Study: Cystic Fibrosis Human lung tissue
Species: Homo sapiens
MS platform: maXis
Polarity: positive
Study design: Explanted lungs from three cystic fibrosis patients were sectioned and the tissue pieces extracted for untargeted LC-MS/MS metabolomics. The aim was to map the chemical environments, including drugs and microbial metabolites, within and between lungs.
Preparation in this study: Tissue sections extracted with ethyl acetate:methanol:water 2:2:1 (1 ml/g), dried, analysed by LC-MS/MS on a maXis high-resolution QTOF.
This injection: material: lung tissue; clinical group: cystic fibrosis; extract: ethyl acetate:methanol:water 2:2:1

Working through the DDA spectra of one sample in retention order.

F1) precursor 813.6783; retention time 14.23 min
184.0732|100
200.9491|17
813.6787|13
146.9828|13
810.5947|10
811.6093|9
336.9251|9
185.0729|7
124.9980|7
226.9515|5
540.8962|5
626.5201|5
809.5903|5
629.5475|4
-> Ion C47H94N2O6P+, likely [M+H]+ of C47H93N2O6P; structure open.

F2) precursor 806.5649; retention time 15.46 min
184.0718|100
806.5660|34 [C46H81NO8P+ precursor]
146.9805|25
804.5485|21
124.9962|8
603.5378|6 [C39H71O4+]
745.4794|6
621.4768|6
467.2579|5 [C25H40O6P+]
625.4980|5
599.5014|4 [C39H67O4+]
185.0745|4
465.2360|4 [C25H38O6P+]
803.5277|4
-> Ion C46H81NO8P+, likely [M+H]+ of C46H80NO8P; structure open. Likely class: Glycerophospholipids.

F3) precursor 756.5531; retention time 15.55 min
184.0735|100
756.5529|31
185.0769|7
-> Ion C42H79NO8P+, likely [M+H]+ of C42H78NO8P; structure open. Likely class: Glycerophospholipids.

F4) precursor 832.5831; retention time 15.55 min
184.0726|100
832.5849|33 [C48H83NO8P+ precursor]
146.9826|9
185.0758|9
830.5625|9
829.5577|8
645.4636|7 [C39H66O5P+ (C9H17NO3 lost)]
828.5558|7
646.4799|6 [C35H69NO7P+ (C13H14O lost)]
725.5504|5 [C42H78O7P+ (C6H5NO lost)]
651.5258|4
-> Ion C48H83NO8P+, likely [M+H]+ of C48H82NO8P; structure open. Likely class: Glycerophospholipids.

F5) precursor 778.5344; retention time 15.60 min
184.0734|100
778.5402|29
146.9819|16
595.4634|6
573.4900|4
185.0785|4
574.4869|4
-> Lipid PC 36:6 (C44H76NO8P, [M+H]+); chains and positions are not fixed.

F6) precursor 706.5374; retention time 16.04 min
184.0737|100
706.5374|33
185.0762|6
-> Lipid: PC 30:0 (C38H76NO8P, [M+H]+). Only the total of carbons and double bonds is known.

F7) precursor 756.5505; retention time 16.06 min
184.0731|100
756.5499|21 [C42H79NO8P+ precursor]
754.5328|18
146.9797|13
571.4643|5
728.5189|4 [C40H75NO8P+ (C2H4 lost)]
706.5253|4
-> Lipid PC 34:3 (C42H78NO8P, [M+H]+); chains and positions are not fixed.

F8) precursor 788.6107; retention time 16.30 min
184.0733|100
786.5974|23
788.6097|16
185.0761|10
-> Ion C44H87NO8P+, likely [M+H]+ of C44H86NO8P; structure open.

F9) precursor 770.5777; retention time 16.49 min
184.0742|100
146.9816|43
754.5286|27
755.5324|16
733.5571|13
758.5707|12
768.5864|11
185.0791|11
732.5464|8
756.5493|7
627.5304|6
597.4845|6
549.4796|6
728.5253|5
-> Unassigned.

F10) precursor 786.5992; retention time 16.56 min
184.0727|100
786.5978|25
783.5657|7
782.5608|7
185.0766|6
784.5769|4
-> Level 3: PC 36:2 | C44H84NO8P | [M+H]+. Only the total of carbons and double bonds is known.
